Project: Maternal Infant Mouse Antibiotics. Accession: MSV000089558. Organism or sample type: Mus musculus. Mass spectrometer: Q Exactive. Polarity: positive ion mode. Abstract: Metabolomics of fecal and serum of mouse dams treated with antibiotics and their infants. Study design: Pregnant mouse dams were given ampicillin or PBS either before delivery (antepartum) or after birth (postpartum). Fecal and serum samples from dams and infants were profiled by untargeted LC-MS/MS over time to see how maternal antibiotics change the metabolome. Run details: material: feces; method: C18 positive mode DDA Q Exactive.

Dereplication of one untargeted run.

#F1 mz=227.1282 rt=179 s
peak_list = [(169.0861,100,"C9H13O3+ (loss of C3H6O)"),(111.0806,76,"C7H11O+"),(153.0912,56,"C9H13O2+ (loss of C3H6O2)"),(195.1018,53,"C11H15O3+ (loss of CH4O)"),(107.0857,46,"C8H11+"),(95.0493,26,"C6H7O+"),(121.1014,23),(109.0650,18,"C7H9O+"),(163.1119,17,"C11H15O+ (loss of CH2O2 + H2O)"),(93.0700,17,"C7H9+"),(81.0702,16,"C6H9+"),(91.0544,16,"C7H7+"),(185.1174,16,"C10H17O3+ (loss of C2H2O)"),(109.1014,14,"C8H13+")]
Call: Ion C12H19O4+, likely [M+H]+ of C12H18O4; structure open.

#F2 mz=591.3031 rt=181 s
peak_list = [(188.0920,100,"C8H14NO4+"),(116.0708,84,"C5H10NO2+"),(263.1395,73,"C14H19N2O3+"),(301.1763,73,"C14H25N2O5+"),(120.0810,60,"C8H10N+"),(329.1713,38,"C15H25N2O6+"),(70.0655,25,"C4H8N+"),(215.1031,25,"C9H15N2O4+"),(86.0966,23,"C5H12N+"),(190.1077,19,"C8H16NO4+"),(126.0222,14),(74.0604,13,"C3H8NO+"),(170.0814,12,"C8H12NO3+"),(130.0653,12,"C9H8N+")]
Call: Ion C29H43N4O9+, likely [M+H]+ of C29H42N4O9; structure open.

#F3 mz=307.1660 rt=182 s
peak_list = [(289.1551,100,"C16H21N2O3+ (loss of H2O)"),(150.0553,91,"C8H8NO2+"),(272.1285,75,"C16H18NO3+ (loss of H2O + NH3)"),(290.1391,54,"C16H20NO4+ (loss of NH3)"),(122.0602,53,"C7H8NO+"),(138.0916,50,"C8H12NO+"),(97.0650,35,"C6H9O+"),(244.1336,33,"C15H18NO2+ (loss of CH5NO2)"),(164.0708,32,"C9H10NO2+"),(140.1072,30,"C8H14NO+"),(230.1179,27,"C14H16NO2+ (loss of C2H7NO2)"),(81.0702,22,"C6H9+"),(307.1658,21,"precursor"),(108.0445,20,"C6H6NO+")]
Call: The ion is C16H23N2O4+.

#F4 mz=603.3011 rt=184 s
peak_list = [(182.0815,100,"C9H12NO3+"),(295.1657,89,"C15H23N2O4+"),(116.0708,79,"C5H10NO2+"),(263.1394,66,"C14H19N2O3+"),(120.0810,53,"C8H10N+"),(323.1606,44,"C16H23N2O5+"),(210.0764,29,"C10H12NO4+"),(200.0919,19,"C9H14NO4+"),(296.1692,14),(70.0655,13,"C4H8N+"),(86.0966,13,"C5H12N+"),(264.1428,12),(313.1762,10,"C15H25N2O5+"),(183.0848,9)]
Call: Ion C30H43N4O9+, likely [M+H]+ of C30H42N4O9; structure open. Class: Carboxylic acids and derivatives.

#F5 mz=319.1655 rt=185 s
peak_list = [(166.0865,100,"C9H12NO2+"),(148.0759,93,"C9H10NO+"),(194.0814,51,"C10H12NO3+"),(273.1600,30,"C16H21N2O2+ (loss of CH2O2)"),(301.1551,15,"C17H21N2O3+ (loss of H2O)"),(167.0898,10),(149.0790,8),(231.1494,5,"C14H19N2O+ (loss of C3H4O3)"),(124.0759,5,"C7H10NO+"),(81.0701,5,"C6H9+"),(195.0846,5),(274.1634,4),(126.0221,4),(150.0916,4)]
Call: Ion C17H23N2O4+, likely [M+H]+ of C17H22N2O4; structure open.

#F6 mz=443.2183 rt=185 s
peak_list = [(177.0548,100,"C10H9O3+"),(267.1707,33,"C14H23N2O3+"),(145.0286,27,"C9H5O2+"),(250.1441,12,"C14H20NO3+"),(178.0581,11),(72.0812,6),(268.1741,5),(137.0599,3),(146.0319,2)]
Call: Level 3: related to the [M+H]+ ion of Diferuloyl putrescine, COc1cc(C=CC(=O)NCCCCNC(=O)C=Cc2ccc(O)c(OC)c2)ccc1O, with +H2 (+2.0157 Da). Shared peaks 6, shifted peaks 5. Likely C24H30N2O6, observed as [M+H]+. Probably two more hydrogens (a reduced form); the site is not known. Treat the relationship as a lead only.

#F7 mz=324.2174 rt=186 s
peak_list = [(86.0966,100,"C5H12N+"),(133.1014,91),(132.1021,69,"C6H14NO2+"),(147.1170,46,"C11H15+"),(151.1120,32,"C10H15O+"),(105.0701,30,"C8H9+"),(131.0858,28,"C10H11+"),(175.1120,28,"C12H15O+"),(91.0544,25,"C7H7+"),(81.0701,20,"C6H9+"),(147.0443,19),(193.1226,19,"C12H17O2+"),(93.0700,17,"C7H9+"),(149.0963,15,"C10H13O+")]
Call: Level 3: C18H29NO4 | [M+H]+ | JA-L-Ile or isomer | CCC=CCC1C(=O)CCC1CC(=O)NC(C(=O)O)C(C)CC

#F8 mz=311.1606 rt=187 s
peak_list = [(293.1499,100,"C15H21N2O4+ (loss of H2O)"),(136.0759,79,"C8H10NO+"),(124.0759,33,"C7H10NO+"),(108.0809,32,"C7H10N+"),(106.0653,29,"C7H8N+"),(162.0552,28,"C9H8NO2+"),(237.1601,27,"C13H21N2O2+ (loss of C2H2O3)"),(219.1496,19,"C13H19N2O+ (loss of C2H4O4)"),(134.0602,17,"C8H8NO+"),(294.1535,17),(158.1178,11,"C8H16NO2+"),(81.0701,11,"C6H9+"),(180.0657,10,"C9H10NO3+"),(283.1657,9,"C14H23N2O4+ (loss of CO)")]
Call: Tentative composition C15H23N2O5+.

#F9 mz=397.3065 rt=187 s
peak_list = [(379.2961,100,"C22H39N2O3+ (loss of H2O)"),(72.0811,94,"C4H10N+"),(397.3065,84,"precursor"),(361.2856,61,"C22H37N2O2+ (loss of 2 H2O)"),(126.0222,60),(81.0701,41,"C6H9+"),(121.1014,34),(95.0857,34,"C7H11+"),(344.2590,31,"C22H34NO2+ (loss of 2 H2O + NH3)"),(380.2999,30),(109.1014,30,"C8H13+"),(107.0857,28,"C8H11+"),(93.0701,26,"C7H9+"),(119.0857,25,"C9H11+")]
Call: The ion is C22H41N2O4+. May be an in-source fragment.

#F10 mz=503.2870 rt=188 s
peak_list = [(213.1600,100,"C11H21N2O2+"),(120.0810,73,"C8H10N+"),(116.0708,63,"C5H10NO2+"),(263.1394,52,"C14H19N2O3+"),(241.1550,50,"C12H21N2O3+"),(169.1338,31,"C9H17N2O+"),(86.0966,24,"C5H12N+"),(112.1122,13,"C7H14N+"),(214.1636,12),(197.1285,8,"C10H17N2O2+"),(264.1429,8),(70.0655,7,"C4H8N+"),(127.0868,7,"C6H11N2O+"),(242.1586,6)]
Call: The ion is C26H39N4O6+.

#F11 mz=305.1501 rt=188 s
peak_list = [(86.0966,100,"C5H12N+"),(146.0603,85,"C9H8NO+"),(259.1445,74,"C15H19N2O2+ (loss of CH2O2)"),(180.1021,23,"C10H14NO2+"),(174.0552,23,"C10H8NO2+"),(81.0702,22,"C6H9+"),(95.0857,20,"C7H11+"),(109.1013,16,"C8H13+"),(260.1480,12),(67.0547,9,"C5H7+"),(69.0703,9,"C5H9+"),(251.2009,8),(135.1170,8),(147.0635,8)]
Call: Ion C16H21N2O4+, likely [M+H]+ of C16H20N2O4; structure open.
Ranked candidates for C16H20N2O4 [M+H]+: CCC(C)C(NC(=O)CC1C(=O)Nc2ccccc21)C(=O)O (in silico) (0.12) | something else (0.88)

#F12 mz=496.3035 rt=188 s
peak_list = [(184.0736,100,"C5H15NO4P+"),(104.1071,23,"C5H14NO+"),(86.0966,15,"C5H12N+"),(126.0221,6),(125.0000,6,"C2H6O4P+"),(185.0770,5),(266.1519,4),(60.0813,4)]
Call: [M+H]+ of PC 15:0, C23H46NO8P.

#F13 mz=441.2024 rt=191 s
peak_list = [(177.0549,100,"C10H9O3+"),(265.1551,28,"C14H21N2O3+"),(145.0287,23,"C9H5O2+"),(178.0582,12),(353.2482,8),(70.0655,7),(371.2585,6),(266.1584,5),(248.1284,4,"C14H18NO3+"),(72.0812,4),(95.0857,4),(81.0702,3),(131.1182,3),(114.0916,3)]
Call: [M+H]+ of C24H28N2O6. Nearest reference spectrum Diferuloyl putrescine, COc1cc(C=CC(=O)NCCCCNC(=O)C=Cc2ccc(O)c(OC)c2)ccc1O; the fit is partial, so an isomer is as likely.

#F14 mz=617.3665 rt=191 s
peak_list = [(70.0655,100,"C4H8N+"),(263.1394,98,"C14H19N2O3+"),(86.0966,73,"C5H12N+"),(242.1503,43,"C11H20N3O3+"),(355.2344,38,"C17H31N4O4+"),(214.1553,37,"C10H20N3O2+"),(120.0810,29,"C8H10N+"),(197.1286,24,"C10H17N2O2+"),(196.1447,20,"C10H18N3O+"),(224.1398,17,"C11H18N3O2+"),(116.0709,16,"C5H10NO2+"),(225.1238,12,"C11H17N2O3+"),(264.1422,9),(338.2077,8,"C17H28N3O4+")]
Call: Ion C31H49N6O7+, likely [M+H]+ of C31H48N6O7; structure open.

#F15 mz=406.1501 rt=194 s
peak_list = [(327.1230,100,"C19H19O5+ (loss of CH5NO3)"),(285.1125,100,"C17H17O4+"),(161.0599,47,"C10H9O2+"),(203.0705,36,"C12H11O3+"),(247.0606,35,"C13H11O5+"),(345.1333,31,"C19H21O6+ (loss of CH3NO2)"),(81.0701,29,"C6H9+"),(95.0857,29,"C7H11+"),(388.2850,29),(253.0864,28,"C16H13O3+"),(109.1014,25,"C8H13+"),(121.1014,25),(107.0857,24,"C8H11+"),(137.0600,24,"C8H9O2+")]
Call: Ion C20H24NO8+, likely [M+NH4]+ of C20H20O8; structure open.
Ranked candidates for C20H20O8 [M+NH4]+: COc1cc(C2OC(O)C3C(c4ccc(O)c(OC)c4)OC(=O)C23)ccc1O (0.26) | something else (0.74)

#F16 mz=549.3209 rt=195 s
peak_list = [(126.0221,100,"C2H8NO3S+"),(253.1954,77,"C19H25+"),(255.2111,62,"C19H27+"),(478.2631,36,"C26H40NO5S+ (loss of H9NO3)"),(196.0277,25,"C5H10NO5S+"),(271.2061,25,"C19H27O+"),(335.2377,24),(307.2424,24),(159.1171,21,"C12H15+"),(197.1329,17,"C15H17+"),(145.1014,15,"C11H13+"),(199.1484,15,"C15H19+"),(86.0967,15,"C5H12N+"),(116.0708,15,"C5H10NO2+")]
Call: Ion C26H49N2O8S+, likely [M+NH4]+ of C26H45NO8S; structure open.

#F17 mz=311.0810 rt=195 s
peak_list = [(311.0812,100,"precursor"),(156.0770,78,"C6H10N3O2+"),(156.0116,68,"C6H6NO2S+"),(108.0445,38,"C6H6NO+"),(245.1036,19,"C12H13N4O2+ (loss of H2O2S)"),(92.0496,18,"C6H6N+"),(218.0234,13,"C6H8N3O4S+ (loss of C6H7N)"),(155.0692,6),(157.0151,5),(157.0802,4),(154.0613,4,"C6H8N3O2+"),(230.0802,3),(127.0504,3,"C5H7N2O2+"),(110.0601,2,"C6H8NO+")]
Call: Neutral formula C12H14N4O4S ([M+H]+); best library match Sulfadimethoxine, SMILES c1(N)ccc(S(=O)(=O)Nc2cc(OC)nc(OC)n2)cc1. The spectrum does not separate it from Sulfadoxine (COc1ncnc(NS(=O)(=O)c2ccc(N)cc2)c1OC).

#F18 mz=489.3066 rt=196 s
peak_list = [(86.0966,100,"C5H12N+"),(233.1651,78,"C14H21N2O+"),(261.1601,62,"C15H21N2O2+"),(120.0809,49,"C8H10N+"),(116.0708,46,"C5H10NO2+"),(229.1550,30,"C11H21N2O3+"),(234.1687,11),(262.1636,10),(357.2428,9,"C23H33O3+"),(374.2441,5,"C21H32N3O3+"),(87.0999,5),(70.0655,5,"C4H8N+"),(121.0842,4),(69.0703,4)]
Call: Ion C26H41N4O5+, likely [M+H]+ of C26H40N4O5; structure open.
Ranked candidates for C26H40N4O5 [M+H]+: CCC(C)C(N)C(=O)NC(Cc1ccccc1)C(=O)NC(C(=O)N1CCCC1C(=O)O)C(C)CC (in silico) (0.09) | CCC(C)C(N)C(=O)NC(Cc1ccccc1)C(=O)NC(CC(C)C)C(=O)N1CCCC1C(=O)O (in silico) (0.03) | CCC(C)C(NC(=O)C(Cc1ccccc1)NC(=O)C(N)CC(C)C)C(=O)N1CCCC1C(=O)O (in silico) (0.03) | something else (0.85)

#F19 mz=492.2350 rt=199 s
peak_list = [(120.0810,100,"C8H10N+"),(116.0708,63,"C5H10NO2+"),(70.0655,12,"C4H8N+"),(121.0843,8),(86.0967,7,"C5H12N+"),(338.1243,5,"C16H20NO7+"),(117.0740,4),(81.0702,4),(184.0971,3),(150.0552,3),(93.0701,3),(95.0857,3),(109.1013,3),(263.1393,3)]
Call: Ion C24H34N3O8+, likely [M+H]+ of C24H33N3O8; structure open. Class: Carboxylic acids and derivatives.

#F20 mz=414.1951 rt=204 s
peak_list = [(151.0757,100,"C9H11O2+"),(126.0222,43,"C2H8NO3S+"),(191.1069,19,"C12H15O2+"),(152.0789,18),(264.1268,8,"C11H22NO4S+"),(289.1803,7,"C18H25O3+"),(271.1696,6,"C18H23O2+"),(102.0915,5,"C5H12NO+"),(95.0857,5,"C7H11+"),(81.0702,5,"C6H9+"),(72.0812,5,"C4H10N+"),(177.0912,4,"C11H13O2+"),(192.1102,4),(123.1170,4,"C9H15+")]
Call: Ion C20H32NO6S+, likely [M+H]+ of C20H31NO6S; structure open.
Ranked candidates for C20H31NO6S [M+H]+: Cc1c(O)cc2c(c1C)OC(C)(CCCC(C)C(=O)NCCS(=O)(=O)O)CC2 (in silico) (0.21) | something else (0.79)

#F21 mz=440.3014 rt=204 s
peak_list = [(177.0549,100,"C10H9O3+"),(351.2325,99,"C24H31O2+ (loss of H11NO4)"),(387.2536,79,"C24H35O4+ (loss of 2 H2O + NH3)"),(369.2431,76,"C24H33O3+ (loss of H9NO3)"),(333.2218,54),(371.2585,36),(353.2487,35),(209.1328,33,"C16H17+"),(81.0701,30,"C6H9+"),(95.0857,30,"C7H11+"),(405.2643,29,"C24H37O5+ (loss of H2O + NH3)"),(352.2359,27),(265.1552,25),(145.0286,24,"C9H5O2+")]
Call: The ion is C24H42NO6+.

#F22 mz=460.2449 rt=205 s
peak_list = [(120.0810,100,"C8H10N+"),(130.0501,94,"C5H8NO3+"),(84.0446,43,"C4H6NO+"),(116.0708,37,"C5H10NO2+"),(148.0607,32,"C5H10NO4+"),(102.0551,14,"C4H8NO2+"),(170.1178,13,"C9H16NO2+"),(263.1395,13,"C14H19N2O3+"),(81.0701,12,"C6H9+"),(277.2168,12,"C18H29O2+"),(86.0967,9,"C5H12N+"),(107.0857,9,"C8H11+"),(95.0857,8,"C7H11+"),(70.0655,8,"C4H8N+")]
Call: Ion C24H34N3O6+, likely [M+H]+ of C24H33N3O6; structure open.

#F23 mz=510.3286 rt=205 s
peak_list = [(277.2167,100,"C18H29O2+"),(125.0964,54,"C8H13O+"),(81.0702,50,"C6H9+"),(130.0655,45),(149.0964,40,"C10H13O+"),(195.1383,39,"C12H19O2+"),(107.0857,38,"C8H11+"),(109.1014,36,"C8H13+"),(95.0856,36,"C7H11+"),(67.0547,34,"C5H7+"),(151.1122,34,"C10H15O+"),(189.1125,34,"C9H17O4+"),(97.1014,34,"C7H13+"),(93.0701,32,"C7H9+")]
Call: The ion is C24H48NO10+.

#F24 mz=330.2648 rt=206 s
peak_list = [(149.0600,100,"C9H9O2+"),(277.2167,25,"C18H29O2+ (loss of 2 H2O + NH3)"),(81.0702,17,"C6H9+"),(125.0963,17,"C8H13O+"),(93.0700,15,"C7H9+"),(97.1014,15,"C7H13+"),(95.0857,13,"C7H11+"),(99.0806,13,"C6H11O+"),(71.0859,13,"C5H11+"),(189.1123,13,"C9H17O4+"),(107.0857,12,"C8H11+"),(121.1014,12),(67.0547,11,"C5H7+"),(109.1014,11,"C8H13+")]
Call: The ion is C18H36NO4+.

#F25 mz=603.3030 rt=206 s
peak_list = [(313.1762,100,"C15H25N2O5+"),(116.0708,70,"C5H10NO2+"),(263.1394,66,"C14H19N2O3+"),(227.1030,55,"C10H15N2O4+"),(120.0810,45,"C8H10N+"),(200.0919,39,"C9H14NO4+"),(341.1712,30,"C16H25N2O6+"),(228.0871,18,"C10H14NO5+"),(314.1797,16),(295.1658,15,"C15H23N2O4+"),(70.0655,14,"C4H8N+"),(182.0814,14,"C9H12NO3+"),(264.1430,11),(86.0966,10,"C5H12N+")]
Call: Ion C30H43N4O9+, likely [M+H]+ of C30H42N4O9; structure open.

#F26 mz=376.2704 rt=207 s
peak_list = [(81.0702,100,"C6H9+"),(323.2221,70,"C19H31O4+ (loss of 2 H2O + NH3)"),(95.0857,57,"C7H11+"),(121.1014,56),(291.1960,54,"C18H27O3+ (loss of CH11NO3)"),(109.1014,52,"C8H13+"),(193.1226,48,"C12H17O2+"),(107.0857,47,"C8H11+"),(93.0701,47,"C7H9+"),(147.1171,46,"C11H15+"),(137.0964,42,"C9H13O+"),(95.0493,42,"C6H7O+"),(109.0650,40,"C7H9O+"),(125.0964,39,"C8H13O+")]
Call: The ion is C19H38NO6+.

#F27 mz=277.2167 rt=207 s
peak_list = [(277.2168,100,"precursor"),(81.0702,83,"C6H9+"),(93.0701,82,"C7H9+"),(95.0857,73,"C7H11+"),(107.0857,61,"C8H11+"),(135.1170,61),(67.0547,58,"C5H7+"),(121.1014,52),(79.0545,43,"C6H7+"),(109.1015,34,"C8H13+"),(147.1170,29,"C11H15+"),(133.1014,28),(69.0703,26,"C5H9+"),(119.0858,25,"C9H11+")]
Call: The ion is C18H29O2+.

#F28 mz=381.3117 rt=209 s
peak_list = [(72.0812,100,"C4H10N+"),(89.1075,59,"C4H13N2+"),(363.3011,30,"C22H39N2O2+ (loss of H2O)"),(381.3116,13,"precursor"),(346.2747,12,"C22H36NO2+ (loss of H2O + NH3)"),(95.0857,9,"C7H11+"),(81.0701,8,"C6H9+"),(98.0602,8,"C5H8NO+"),(229.1956,7),(364.3043,7),(67.0547,6,"C5H7+"),(257.1902,5),(109.1014,5,"C8H13+"),(292.2271,5,"C18H30NO2+ (loss of C4H11NO)")]
Call: The ion is C22H41N2O3+.

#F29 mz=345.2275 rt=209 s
peak_list = [(121.1013,100),(291.1958,87,"C18H27O3+ (loss of 3 H2O)"),(273.1852,69,"C18H25O2+ (loss of H8O4)"),(139.1120,54,"C9H15O+"),(81.0701,50,"C6H9+"),(125.0963,44,"C8H13O+"),(203.1279,42,"C10H19O4+"),(107.0857,42,"C8H11+"),(93.0700,42,"C7H9+"),(97.1013,39,"C7H13+"),(211.1331,35,"C12H19O3+"),(79.0545,34,"C6H7+"),(283.1078,30),(67.0546,29,"C5H7+")]
Call: Ion C18H33O6+, likely [M+H]+ of C18H32O6; structure open.
Ranked candidates for C18H32O6 [M+H]+: delta14-9-PhytoF, CCC(O)C=CC(O)C1CC(O)C(CCCCCCCC(=O)O)O1 (0.13) | FA 18:2+4O, CCC(O)C1CC(O)C(C=CC(O)CCCCCCCC(=O)O)O1 (0.08) | delta10-13-PhytoF, CCC1OC(C(O)C=CC(O)CCCCCCCC(=O)O)CC1O (0.06) | delta14-10-PhytoF, CCC(O)C=CC1OC(C(O)CCCCCCCC(=O)O)CC1O (0.04) | something else (0.69)

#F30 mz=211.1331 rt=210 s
peak_list = [(147.1171,100,"C11H15+ (loss of CH2O2 + H2O)"),(81.0702,54,"C6H9+"),(105.0701,36,"C8H9+"),(119.0858,35,"C9H11+ (loss of C3H8O3)"),(123.1170,29,"C9H15+ (loss of C3H4O3)"),(157.1014,28,"C12H13+ (loss of 3 H2O)"),(91.0544,26,"C7H7+"),(121.1014,23),(165.1276,22,"C11H17O+ (loss of CH2O2)"),(175.1120,18,"C12H15O+ (loss of 2 H2O)"),(67.0546,18,"C5H7+"),(107.0857,13,"C8H11+"),(97.0650,12,"C6H9O+"),(93.0701,12,"C7H9+")]
Call: The ion is C12H19O3+.

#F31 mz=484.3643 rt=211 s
peak_list = [(111.0806,100,"C7H11O+"),(395.2950,80,"C27H39O2+ (loss of H11NO4)"),(109.1014,69,"C8H13+"),(95.0856,69,"C7H11+"),(93.0700,65,"C7H9+"),(81.0701,64,"C6H9+"),(253.1955,61,"C19H25+"),(107.0856,54,"C8H11+"),(211.1481,46,"C16H19+"),(413.3056,44,"C27H41O3+ (loss of H9NO3)"),(121.1013,44),(109.0650,43,"C7H9O+"),(133.1014,42),(147.1171,40,"C11H15+")]
Call: Ion C27H50NO6+, likely [M+NH4]+ of C27H46O6; structure open.

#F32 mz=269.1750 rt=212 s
peak_list = [(81.0702,100,"C6H9+"),(93.0701,78,"C7H9+"),(269.1752,71,"precursor"),(67.0547,61,"C5H7+"),(159.1171,57,"C12H15+"),(149.1328,50,"C11H17+"),(95.0857,37,"C7H11+"),(107.0857,37,"C8H11+"),(79.0545,28,"C6H7+"),(133.1014,25),(135.1171,25),(121.1014,24),(177.1277,24,"C12H17O+ (loss of C3H8O3)"),(69.0703,23,"C5H9+")]
Call: The ion is C15H25O4+.

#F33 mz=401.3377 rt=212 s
peak_list = [(401.3378,100,"precursor"),(72.0812,75,"C4H10N+"),(366.3007,18,"C22H40NO3+ (loss of H2O + NH3)"),(383.3272,18,"C22H43N2O3+ (loss of H2O)"),(95.0856,16,"C7H11+"),(85.0286,15,"C4H5O2+"),(109.1013,13,"C8H13+"),(365.3168,12,"C22H41N2O2+ (loss of 2 H2O)"),(348.2901,11,"C22H38NO2+ (loss of 2 H2O + NH3)"),(81.0701,11,"C6H9+"),(67.0547,10,"C5H7+"),(73.0652,8,"C4H9O+"),(114.0915,8,"C6H12NO+"),(384.3112,8,"C22H42NO4+ (loss of NH3)")]
Call: Ion C22H45N2O4+, likely [M+H]+ of C22H44N2O4; structure open.
